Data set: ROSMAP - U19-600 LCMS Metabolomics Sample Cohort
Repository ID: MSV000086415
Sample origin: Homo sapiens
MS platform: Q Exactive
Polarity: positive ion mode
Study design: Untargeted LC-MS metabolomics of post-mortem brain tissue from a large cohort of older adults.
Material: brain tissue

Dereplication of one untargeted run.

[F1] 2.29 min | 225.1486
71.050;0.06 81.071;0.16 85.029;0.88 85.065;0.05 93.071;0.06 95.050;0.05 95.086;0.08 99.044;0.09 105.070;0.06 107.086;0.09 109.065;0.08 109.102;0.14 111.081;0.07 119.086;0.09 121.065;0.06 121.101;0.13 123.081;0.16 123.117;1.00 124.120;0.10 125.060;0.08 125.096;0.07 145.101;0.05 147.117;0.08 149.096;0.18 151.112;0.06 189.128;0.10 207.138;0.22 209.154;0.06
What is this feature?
The ion is C13H21O3+. (p = 1.00).
Peak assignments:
- 71.050 C4H7O+
- 81.071 C6H9+
- 85.029 C4H5O2+
- 85.065 C5H9O+
- 93.071 C7H9+
- 95.050 C6H7O+
- 95.086 C7H11+
- 99.044 C5H7O2+
- 105.070 C8H9+
- 107.086 C8H11+
- 109.065 C7H9O+
- 109.102 C8H13+
- 111.081 C7H11O+
- 119.086 C9H11+
- 121.065 C8H9O+
- 121.101 C9H13+
- 123.081 C8H11O+
- 123.117 C9H15+
- 125.060 C7H9O2+
- 125.096 C8H13O+
- 145.101 C11H13+ (C2H8O3 lost)
- 147.117 C11H15+ (C2H6O3 lost)
- 149.096 C10H13O+ (C3H8O2 lost)
- 151.112 C10H15O+ (C3H6O2 lost)
- 189.128 C13H17O+ (2 H2O lost)
- 207.138 C13H19O2+ (H2O lost)

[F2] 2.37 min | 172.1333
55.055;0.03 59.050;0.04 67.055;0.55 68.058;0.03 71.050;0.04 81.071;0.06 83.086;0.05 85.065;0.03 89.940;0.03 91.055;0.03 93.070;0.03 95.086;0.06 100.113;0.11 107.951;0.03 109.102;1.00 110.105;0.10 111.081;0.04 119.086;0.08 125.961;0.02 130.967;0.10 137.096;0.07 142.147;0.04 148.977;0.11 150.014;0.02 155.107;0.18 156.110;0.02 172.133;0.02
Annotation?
The ion is C9H18NO2+. May be an in-source fragment. (p = 1.00).
Peak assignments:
- 67.055 C5H7+
- 71.050 C4H7O+
- 81.071 C6H9+ (C3H9NO2 lost)
- 83.086 C6H11+ (C3H7NO2 lost)
- 95.086 C7H11+ (C2H7NO2 lost)
- 109.102 C8H13+ (CH5NO2 lost)
- 111.081 C7H11O+ (C2H7NO lost)
- 119.086 C9H11+ (2 H2O + NH3 lost)
- 137.096 C9H13O+ (H2O + NH3 lost)
- 155.107 C9H15O2+ (NH3 lost)
- 172.133 C9H18NO2+ precursor

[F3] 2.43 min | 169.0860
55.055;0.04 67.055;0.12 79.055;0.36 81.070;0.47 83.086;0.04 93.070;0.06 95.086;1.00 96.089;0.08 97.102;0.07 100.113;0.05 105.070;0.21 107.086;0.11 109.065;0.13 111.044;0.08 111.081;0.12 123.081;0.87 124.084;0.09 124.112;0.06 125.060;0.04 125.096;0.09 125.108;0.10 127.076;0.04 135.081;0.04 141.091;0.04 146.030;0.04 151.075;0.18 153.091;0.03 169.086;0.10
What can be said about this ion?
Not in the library, but it fragments like Terrein (CCCC1CC(=O)C(=O)C1=O) offset by +14.0157 = +CH2. Formula C9H12O3, [M+H]+. The formula is firmer than the structure.
Peak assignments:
- 55.055 C4H7+
- 67.055 C5H7+
- 79.055 C6H7+ (C3H6O3 lost)
- 81.070 C6H9+ (C3H4O3 lost)
- 93.070 C7H9+ (C2H4O3 lost)
- 95.086 C7H11+ (C2H2O3 lost)
- 105.070 C8H9+ (CH2O2 + H2O lost)
- 107.086 C8H11+ (CH2O3 lost)
- 109.065 C7H9O+ (C2H4O2 lost)
- 111.044 C6H7O2+ (C3H6O lost)
- 111.081 C7H11O+ (C2H2O2 lost)
- 123.081 C8H11O+ (CH2O2 lost)
- 125.060 C7H9O2+ (C2H4O lost)
- 127.076 C7H11O2+ (C2H2O lost)
- 141.091 C8H13O2+ (CO lost)
- 151.075 C9H11O2+ (H2O lost)
- 169.086 C9H13O3+ precursor

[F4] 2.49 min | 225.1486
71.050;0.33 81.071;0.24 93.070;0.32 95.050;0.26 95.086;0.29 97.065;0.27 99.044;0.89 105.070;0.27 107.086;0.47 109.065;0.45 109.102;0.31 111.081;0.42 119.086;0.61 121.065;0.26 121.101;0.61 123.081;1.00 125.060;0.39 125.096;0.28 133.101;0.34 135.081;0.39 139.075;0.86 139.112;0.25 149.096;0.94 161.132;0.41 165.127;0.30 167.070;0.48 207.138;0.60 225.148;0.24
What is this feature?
The ion is C13H21O3+. (p = 1.00).
Peak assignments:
- 71.050 C4H7O+
- 81.071 C6H9+
- 93.070 C7H9+
- 95.050 C6H7O+
- 95.086 C7H11+
- 97.065 C6H9O+
- 99.044 C5H7O2+
- 105.070 C8H9+
- 107.086 C8H11+
- 109.065 C7H9O+
- 109.102 C8H13+
- 111.081 C7H11O+
- 119.086 C9H11+
- 121.065 C8H9O+
- 121.101 C9H13+
- 123.081 C8H11O+
- 125.060 C7H9O2+
- 125.096 C8H13O+
- 133.101 C10H13+ (C3H8O3 lost)
- 135.081 C9H11O+ (C4H10O2 lost)
- 139.075 C8H11O2+ (C5H10O lost)
- 139.112 C9H15O+ (C4H6O2 lost)
- 149.096 C10H13O+ (C3H8O2 lost)
- 161.132 C12H17+ (CH2O2 + H2O lost)
- 165.127 C11H17O+ (C2H4O2 lost)
- 167.070 C9H11O3+ (C4H10 lost)
- 207.138 C13H19O2+ (H2O lost)
- 225.148 C13H21O3+ precursor

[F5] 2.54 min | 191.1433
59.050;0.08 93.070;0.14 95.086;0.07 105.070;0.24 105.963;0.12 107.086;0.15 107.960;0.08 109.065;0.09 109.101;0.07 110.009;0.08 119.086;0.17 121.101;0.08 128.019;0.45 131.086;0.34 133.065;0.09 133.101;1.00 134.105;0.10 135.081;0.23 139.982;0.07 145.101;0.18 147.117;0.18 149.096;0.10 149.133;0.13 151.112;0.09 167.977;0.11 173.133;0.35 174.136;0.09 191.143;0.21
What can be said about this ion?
The ion is C13H19O+. (p = 1.00).
Peak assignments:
- 59.050 C3H7O+
- 93.070 C7H9+ (C6H10O lost)
- 95.086 C7H11+ (C6H8O lost)
- 105.070 C8H9+ (C5H10O lost)
- 107.086 C8H11+ (C5H8O lost)
- 109.065 C7H9O+ (C6H10 lost)
- 109.101 C8H13+ (C5H6O lost)
- 119.086 C9H11+ (C4H8O lost)
- 121.101 C9H13+ (C4H6O lost)
- 131.086 C10H11+ (C3H8O lost)
- 133.065 C9H9O+ (C4H10 lost)
- 133.101 C10H13+ (C3H6O lost)
- 135.081 C9H11O+ (C4H8 lost)
- 145.101 C11H13+ (C2H6O lost)
- 147.117 C11H15+ (C2H4O lost)
- 149.096 C10H13O+ (C3H6 lost)
- 149.133 C11H17+ (C2H2O lost)
- 151.112 C10H15O+ (C3H4 lost)
- 173.133 C13H17+ (H2O lost)
- 191.143 C13H19O+ precursor

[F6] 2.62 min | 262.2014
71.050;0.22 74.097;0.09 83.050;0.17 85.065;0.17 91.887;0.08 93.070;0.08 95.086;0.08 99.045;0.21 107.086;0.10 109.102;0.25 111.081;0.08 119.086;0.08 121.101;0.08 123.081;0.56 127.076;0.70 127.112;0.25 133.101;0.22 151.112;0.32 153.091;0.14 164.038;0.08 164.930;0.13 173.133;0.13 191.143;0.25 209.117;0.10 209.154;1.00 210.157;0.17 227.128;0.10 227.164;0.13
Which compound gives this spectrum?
Likely formula C13H24O4 ([M+NH4]+, ion C13H28NO4+). (p = 0.95).
Peak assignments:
- 71.050 C4H7O+
- 83.050 C5H7O+
- 85.065 C5H9O+
- 93.070 C7H9+
- 95.086 C7H11+
- 99.045 C5H7O2+
- 107.086 C8H11+
- 109.102 C8H13+
- 111.081 C7H11O+
- 119.086 C9H11+
- 121.101 C9H13+
- 123.081 C8H11O+
- 127.076 C7H11O2+
- 127.112 C8H15O+
- 133.101 C10H13+
- 151.112 C10H15O+
- 173.133 C13H17+ (H11NO4 lost)
- 191.143 C13H19O+ (H9NO3 lost)
- 209.154 C13H21O2+ (2 H2O + NH3 lost)
- 227.164 C13H23O3+ (H2O + NH3 lost)

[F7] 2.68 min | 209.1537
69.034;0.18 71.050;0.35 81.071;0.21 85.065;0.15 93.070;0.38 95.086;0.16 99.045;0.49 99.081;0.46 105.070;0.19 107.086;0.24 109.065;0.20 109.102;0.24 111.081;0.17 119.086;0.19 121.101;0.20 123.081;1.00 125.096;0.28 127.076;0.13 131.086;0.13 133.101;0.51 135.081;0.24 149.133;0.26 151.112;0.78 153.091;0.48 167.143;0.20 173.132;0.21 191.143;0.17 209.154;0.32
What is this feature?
The ion is C13H21O2+. (p = 1.00).
Peak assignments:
- 69.034 C4H5O+
- 71.050 C4H7O+
- 81.071 C6H9+
- 85.065 C5H9O+
- 93.070 C7H9+
- 95.086 C7H11+
- 99.045 C5H7O2+
- 99.081 C6H11O+
- 105.070 C8H9+
- 107.086 C8H11+
- 109.065 C7H9O+
- 109.102 C8H13+
- 111.081 C7H11O+ (C6H10O lost)
- 119.086 C9H11+ (C4H10O2 lost)
- 121.101 C9H13+ (C4H8O2 lost)
- 123.081 C8H11O+ (C5H10O lost)
- 125.096 C8H13O+ (C5H8O lost)
- 127.076 C7H11O2+ (C6H10 lost)
- 131.086 C10H11+ (C3H10O2 lost)
- 133.101 C10H13+ (C3H8O2 lost)
- 135.081 C9H11O+ (C4H10O lost)
- 149.133 C11H17+ (C2H4O2 lost)
- 151.112 C10H15O+ (C3H6O lost)
- 153.091 C9H13O2+ (C4H8 lost)
- 167.143 C11H19O+ (C2H2O lost)
- 173.132 C13H17+ (2 H2O lost)
- 191.143 C13H19O+ (H2O lost)
- 209.154 C13H21O2+ precursor

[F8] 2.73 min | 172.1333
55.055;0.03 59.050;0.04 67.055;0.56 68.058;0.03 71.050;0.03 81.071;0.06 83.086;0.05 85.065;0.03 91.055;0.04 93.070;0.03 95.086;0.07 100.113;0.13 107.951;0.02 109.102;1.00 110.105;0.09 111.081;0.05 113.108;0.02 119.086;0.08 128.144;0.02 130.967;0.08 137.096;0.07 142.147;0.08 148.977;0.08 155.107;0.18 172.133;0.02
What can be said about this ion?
Likely formula C9H14O2 ([M+NH4]+, ion C9H18NO2+). (p = 0.90).
Peak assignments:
- 67.055 C5H7+
- 81.071 C6H9+ (C3H9NO2 lost)
- 83.086 C6H11+ (C3H7NO2 lost)
- 95.086 C7H11+ (C2H7NO2 lost)
- 109.102 C8H13+ (CH5NO2 lost)
- 111.081 C7H11O+ (C2H7NO lost)
- 119.086 C9H11+ (2 H2O + NH3 lost)
- 137.096 C9H13O+ (H2O + NH3 lost)
- 155.107 C9H15O2+ (NH3 lost)
- 172.133 C9H18NO2+ precursor

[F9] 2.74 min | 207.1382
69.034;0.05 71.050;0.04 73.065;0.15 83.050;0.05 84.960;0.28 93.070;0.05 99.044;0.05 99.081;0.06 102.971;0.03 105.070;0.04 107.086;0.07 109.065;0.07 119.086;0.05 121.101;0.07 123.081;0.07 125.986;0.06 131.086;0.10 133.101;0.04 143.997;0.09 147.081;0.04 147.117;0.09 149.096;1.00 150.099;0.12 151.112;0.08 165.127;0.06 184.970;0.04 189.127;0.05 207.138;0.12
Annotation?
The ion is C13H19O2+. May be an in-source fragment. (p = 1.00).
Peak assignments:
- 69.034 C4H5O+
- 73.065 C4H9O+
- 83.050 C5H7O+
- 93.070 C7H9+
- 99.044 C5H7O2+
- 99.081 C6H11O+
- 107.086 C8H11+
- 109.065 C7H9O+ (C6H10O lost)
- 119.086 C9H11+ (C4H8O2 lost)
- 121.101 C9H13+ (C4H6O2 lost)
- 123.081 C8H11O+ (C5H8O lost)
- 131.086 C10H11+ (C3H8O2 lost)
- 133.101 C10H13+ (C3H6O2 lost)
- 147.117 C11H15+ (C2H4O2 lost)
- 149.096 C10H13O+ (C3H6O lost)
- 151.112 C10H15O+ (C3H4O lost)
- 165.127 C11H17O+ (C2H2O lost)
- 189.127 C13H17O+ (H2O lost)
- 207.138 C13H19O2+ precursor

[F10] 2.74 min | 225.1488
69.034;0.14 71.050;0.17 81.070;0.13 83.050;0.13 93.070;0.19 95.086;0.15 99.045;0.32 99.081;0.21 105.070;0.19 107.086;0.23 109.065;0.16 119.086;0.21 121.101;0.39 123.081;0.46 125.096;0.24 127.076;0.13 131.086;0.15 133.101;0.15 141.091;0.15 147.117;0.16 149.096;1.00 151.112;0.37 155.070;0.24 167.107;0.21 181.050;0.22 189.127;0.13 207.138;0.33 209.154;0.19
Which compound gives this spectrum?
The ion is C13H21O3+. (p = 1.00).
Peak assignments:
- 69.034 C4H5O+
- 71.050 C4H7O+
- 81.070 C6H9+
- 83.050 C5H7O+
- 93.070 C7H9+
- 95.086 C7H11+
- 99.045 C5H7O2+
- 99.081 C6H11O+
- 105.070 C8H9+
- 107.086 C8H11+
- 109.065 C7H9O+
- 119.086 C9H11+
- 121.101 C9H13+
- 123.081 C8H11O+
- 125.096 C8H13O+
- 127.076 C7H11O2+ (C6H10O lost)
- 131.086 C10H11+ (C3H10O3 lost)
- 133.101 C10H13+ (C3H8O3 lost)
- 141.091 C8H13O2+ (C5H8O lost)
- 147.117 C11H15+ (C2H6O3 lost)
- 149.096 C10H13O+ (C3H8O2 lost)
- 151.112 C10H15O+ (C3H6O2 lost)
- 155.070 C8H11O3+ (C5H10 lost)
- 167.107 C10H15O2+ (C3H6O lost)
- 189.127 C13H17O+ (2 H2O lost)
- 207.138 C13H19O2+ (H2O lost)

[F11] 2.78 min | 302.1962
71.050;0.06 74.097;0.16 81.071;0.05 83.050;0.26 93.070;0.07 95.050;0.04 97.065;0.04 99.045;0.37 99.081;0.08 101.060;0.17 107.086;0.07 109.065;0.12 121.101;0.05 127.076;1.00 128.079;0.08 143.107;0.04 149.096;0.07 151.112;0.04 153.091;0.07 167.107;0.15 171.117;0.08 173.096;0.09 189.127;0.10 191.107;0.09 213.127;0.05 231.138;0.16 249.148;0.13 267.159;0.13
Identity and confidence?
Likely formula C15H24O5 ([M+NH4]+, ion C15H28NO5+). (p = 0.98).
Chance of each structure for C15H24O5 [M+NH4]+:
- 14-hydroxypentadecane-2,5,8,11-tetrone, CC(=O)CCC(=O)CCC(=O)CCC(=O)CCC(C)O, p=0.15
- something else, p=0.85
Peak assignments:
- 71.050 C4H7O+
- 81.071 C6H9+
- 83.050 C5H7O+
- 93.070 C7H9+
- 99.045 C5H7O2+
- 99.081 C6H11O+
- 101.060 C5H9O2+
- 107.086 C8H11+
- 109.065 C7H9O+
- 121.101 C9H13+
- 127.076 C7H11O2+
- 143.107 C8H15O2+
- 149.096 C10H13O+
- 153.091 C9H13O2+
- 167.107 C10H15O2+
- 171.117 C13H15+
- 173.096 C12H13O+
- 189.127 C13H17O+
- 191.107 C12H15O2+
- 213.127 C15H17O+ (H11NO4 lost)
- 231.138 C15H19O2+ (H9NO3 lost)
- 249.148 C15H21O3+ (2 H2O + NH3 lost)
- 267.159 C15H23O4+ (H2O + NH3 lost)

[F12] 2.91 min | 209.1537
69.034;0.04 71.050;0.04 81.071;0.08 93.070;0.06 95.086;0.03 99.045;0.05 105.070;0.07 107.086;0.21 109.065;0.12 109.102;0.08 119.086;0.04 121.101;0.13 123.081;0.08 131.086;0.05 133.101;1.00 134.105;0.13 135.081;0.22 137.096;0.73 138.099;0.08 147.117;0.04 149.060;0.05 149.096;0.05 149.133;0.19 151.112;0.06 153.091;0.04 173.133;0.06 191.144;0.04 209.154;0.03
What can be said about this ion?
The ion is C13H21O2+. (p = 1.00).
Peak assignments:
- 69.034 C4H5O+
- 81.071 C6H9+
- 93.070 C7H9+
- 99.045 C5H7O2+
- 105.070 C8H9+
- 107.086 C8H11+
- 109.065 C7H9O+
- 109.102 C8H13+
- 119.086 C9H11+ (C4H10O2 lost)
- 121.101 C9H13+ (C4H8O2 lost)
- 123.081 C8H11O+ (C5H10O lost)
- 131.086 C10H11+ (C3H10O2 lost)
- 133.101 C10H13+ (C3H8O2 lost)
- 135.081 C9H11O+ (C4H10O lost)
- 137.096 C9H13O+ (C4H8O lost)
- 149.096 C10H13O+ (C3H8O lost)
- 149.133 C11H17+ (C2H4O2 lost)
- 151.112 C10H15O+ (C3H6O lost)
- 173.133 C13H17+ (2 H2O lost)
- 209.154 C13H21O2+ precursor

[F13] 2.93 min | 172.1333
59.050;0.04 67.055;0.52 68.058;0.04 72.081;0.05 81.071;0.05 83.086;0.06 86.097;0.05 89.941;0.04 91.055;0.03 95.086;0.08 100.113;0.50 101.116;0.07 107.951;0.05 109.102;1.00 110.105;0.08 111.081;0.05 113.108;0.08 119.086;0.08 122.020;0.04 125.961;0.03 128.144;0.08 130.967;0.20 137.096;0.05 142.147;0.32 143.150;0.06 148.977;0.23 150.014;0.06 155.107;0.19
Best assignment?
The ion is C9H18NO2+. (p = 1.00).
Peak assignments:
- 59.050 C3H7O+
- 67.055 C5H7+
- 81.071 C6H9+ (C3H9NO2 lost)
- 83.086 C6H11+ (C3H7NO2 lost)
- 95.086 C7H11+ (C2H7NO2 lost)
- 109.102 C8H13+ (CH5NO2 lost)
- 111.081 C7H11O+ (C2H7NO lost)
- 119.086 C9H11+ (2 H2O + NH3 lost)
- 137.096 C9H13O+ (H2O + NH3 lost)
- 155.107 C9H15O2+ (NH3 lost)

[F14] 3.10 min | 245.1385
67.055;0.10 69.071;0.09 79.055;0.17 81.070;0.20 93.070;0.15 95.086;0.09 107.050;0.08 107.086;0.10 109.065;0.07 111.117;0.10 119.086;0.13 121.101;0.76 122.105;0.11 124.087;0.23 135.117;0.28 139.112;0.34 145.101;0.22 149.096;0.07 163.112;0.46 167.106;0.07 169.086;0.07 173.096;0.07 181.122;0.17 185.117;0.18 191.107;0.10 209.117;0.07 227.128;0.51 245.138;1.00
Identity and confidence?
The ion is C12H21O5+. (p = 1.00).
Peak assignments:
- 67.055 C5H7+
- 69.071 C5H9+
- 79.055 C6H7+
- 81.070 C6H9+
- 93.070 C7H9+
- 95.086 C7H11+
- 107.050 C7H7O+
- 107.086 C8H11+
- 109.065 C7H9O+
- 111.117 C8H15+
- 119.086 C9H11+
- 121.101 C9H13+
- 135.117 C10H15+
- 139.112 C9H15O+
- 145.101 C11H13+
- 149.096 C10H13O+ (C2H8O4 lost)
- 163.112 C11H15O+ (CH6O4 lost)
- 167.106 C10H15O2+ (C2H6O3 lost)
- 169.086 C9H13O3+ (C3H8O2 lost)
- 173.096 C12H13O+ (H8O4 lost)
- 181.122 C11H17O2+ (CH2O2 + H2O lost)
- 185.117 C10H17O3+ (C2H4O2 lost)
- 191.107 C12H15O2+ (3 H2O lost)
- 209.117 C12H17O3+ (2 H2O lost)
- 227.128 C12H19O4+ (H2O lost)
- 245.138 C12H21O5+ precursor

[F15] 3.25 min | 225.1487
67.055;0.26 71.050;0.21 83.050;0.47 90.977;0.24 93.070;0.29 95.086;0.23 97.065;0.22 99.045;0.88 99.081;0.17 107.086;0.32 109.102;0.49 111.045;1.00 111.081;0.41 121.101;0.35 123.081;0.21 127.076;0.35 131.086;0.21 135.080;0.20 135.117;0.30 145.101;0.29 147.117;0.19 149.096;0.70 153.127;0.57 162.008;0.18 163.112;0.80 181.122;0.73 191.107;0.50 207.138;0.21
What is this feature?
The ion is C13H21O3+. (p = 0.99).
Peak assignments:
- 67.055 C5H7+
- 71.050 C4H7O+
- 83.050 C5H7O+
- 93.070 C7H9+
- 95.086 C7H11+
- 97.065 C6H9O+
- 99.045 C5H7O2+
- 99.081 C6H11O+
- 107.086 C8H11+
- 109.102 C8H13+
- 111.045 C6H7O2+
- 111.081 C7H11O+
- 121.101 C9H13+
- 123.081 C8H11O+
- 127.076 C7H11O2+ (C6H10O lost)
- 131.086 C10H11+ (C3H10O3 lost)
- 135.080 C9H11O+ (C4H10O2 lost)
- 135.117 C10H15+ (C3H6O3 lost)
- 145.101 C11H13+ (C2H8O3 lost)
- 147.117 C11H15+ (C2H6O3 lost)
- 149.096 C10H13O+ (C3H8O2 lost)
- 153.127 C10H17O+ (C3H4O2 lost)
- 163.112 C11H15O+ (C2H6O2 lost)
- 181.122 C11H17O2+ (C2H4O lost)
- 191.107 C12H15O2+ (CH6O lost)
- 207.138 C13H19O2+ (H2O lost)

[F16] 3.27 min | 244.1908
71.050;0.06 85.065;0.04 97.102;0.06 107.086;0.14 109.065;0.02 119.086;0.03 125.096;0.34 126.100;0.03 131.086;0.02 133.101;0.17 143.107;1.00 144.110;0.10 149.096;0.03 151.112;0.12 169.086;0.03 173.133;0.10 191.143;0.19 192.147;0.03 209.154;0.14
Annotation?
Likely formula C13H22O3 ([M+NH4]+, ion C13H26NO3+). (p = 0.93).
Peak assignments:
- 71.050 C4H7O+
- 97.102 C7H13+
- 107.086 C8H11+
- 125.096 C8H13O+
- 133.101 C10H13+
- 143.107 C8H15O2+
- 151.112 C10H15O+ (C3H11NO2 lost)
- 173.133 C13H17+ (H9NO3 lost)
- 191.143 C13H19O+ (2 H2O + NH3 lost)
- 209.154 C13H21O2+ (H2O + NH3 lost)

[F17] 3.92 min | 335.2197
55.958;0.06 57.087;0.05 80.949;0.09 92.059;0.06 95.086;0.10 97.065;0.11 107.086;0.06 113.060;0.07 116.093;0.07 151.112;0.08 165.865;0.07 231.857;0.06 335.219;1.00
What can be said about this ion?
The ion is C18H32NaO4+. This ion alone may not settle the call. (p = 0.98).
Peak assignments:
- 95.086 C7H11+
- 97.065 C6H9O+
- 107.086 C8H11+
- 113.060 C6H9O2+
- 151.112 C10H15O+
- 335.219 C18H32NaO4+ precursor

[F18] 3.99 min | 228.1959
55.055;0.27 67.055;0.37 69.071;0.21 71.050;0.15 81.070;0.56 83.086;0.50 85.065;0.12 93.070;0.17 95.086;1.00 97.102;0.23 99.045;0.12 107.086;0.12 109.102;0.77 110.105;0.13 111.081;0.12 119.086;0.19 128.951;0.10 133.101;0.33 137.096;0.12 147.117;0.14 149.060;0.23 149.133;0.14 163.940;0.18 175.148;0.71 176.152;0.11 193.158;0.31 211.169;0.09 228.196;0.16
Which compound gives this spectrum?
The ion is C13H26NO2+. Class: Fatty Acyls. (p = 1.00).
Peak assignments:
- 55.055 C4H7+
- 67.055 C5H7+
- 69.071 C5H9+
- 71.050 C4H7O+
- 81.070 C6H9+
- 83.086 C6H11+
- 85.065 C5H9O+
- 93.070 C7H9+
- 95.086 C7H11+
- 97.102 C7H13+
- 99.045 C5H7O2+
- 107.086 C8H11+
- 109.102 C8H13+
- 111.081 C7H11O+
- 119.086 C9H11+
- 133.101 C10H13+ (C3H13NO2 lost)
- 147.117 C11H15+ (C2H11NO2 lost)
- 149.133 C11H17+ (C2H9NO2 lost)
- 175.148 C13H19+ (2 H2O + NH3 lost)
- 193.158 C13H21O+ (H2O + NH3 lost)
- 211.169 C13H23O2+ (NH3 lost)
- 228.196 C13H26NO2+ precursor

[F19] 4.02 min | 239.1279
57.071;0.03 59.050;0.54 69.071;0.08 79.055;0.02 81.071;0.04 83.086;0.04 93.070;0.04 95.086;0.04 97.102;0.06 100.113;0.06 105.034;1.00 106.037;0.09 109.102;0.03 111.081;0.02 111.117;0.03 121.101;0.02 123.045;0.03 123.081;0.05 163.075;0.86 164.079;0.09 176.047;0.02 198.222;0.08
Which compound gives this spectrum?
Likely formula C13H18O4 ([M+H]+, ion C13H19O4+). (p = 0.95).
Chance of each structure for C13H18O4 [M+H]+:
- 2-[2-(2-methoxyethoxy)ethoxy]-1-phenylethanone, COCCOCCOCC(=O)c1ccccc1, p=0.14
- 1-(2-hydroxypropoxy)propan-2-yl benzoate, CC(O)COCC(C)OC(=O)c1ccccc1, p=0.09
- something else, p=0.77
Peak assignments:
- 59.050 C3H7O+
- 69.071 C5H9+
- 83.086 C6H11+
- 95.086 C7H11+
- 97.102 C7H13+
- 105.034 C7H5O+
- 123.081 C8H11O+
- 163.075 C10H11O2+ (C3H8O2 lost)

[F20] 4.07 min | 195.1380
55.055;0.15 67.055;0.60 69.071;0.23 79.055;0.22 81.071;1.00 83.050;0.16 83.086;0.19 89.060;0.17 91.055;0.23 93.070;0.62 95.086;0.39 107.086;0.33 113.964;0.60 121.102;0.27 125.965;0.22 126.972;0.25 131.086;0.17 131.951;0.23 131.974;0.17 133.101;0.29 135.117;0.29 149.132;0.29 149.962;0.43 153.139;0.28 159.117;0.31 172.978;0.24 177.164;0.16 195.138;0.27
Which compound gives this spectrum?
The ion is C12H19O2+. (p = 1.00).
Peak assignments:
- 55.055 C4H7+
- 67.055 C5H7+
- 69.071 C5H9+
- 79.055 C6H7+
- 81.071 C6H9+
- 83.050 C5H7O+
- 83.086 C6H11+
- 91.055 C7H7+
- 93.070 C7H9+
- 95.086 C7H11+
- 107.086 C8H11+ (C4H8O2 lost)
- 121.102 C9H13+ (C3H6O2 lost)
- 131.086 C10H11+ (C2H8O2 lost)
- 133.101 C10H13+ (C2H6O2 lost)
- 135.117 C10H15+ (C2H4O2 lost)
- 149.132 C11H17+ (CH2O2 lost)
- 159.117 C12H15+ (2 H2O lost)
- 195.138 C12H19O2+ precursor
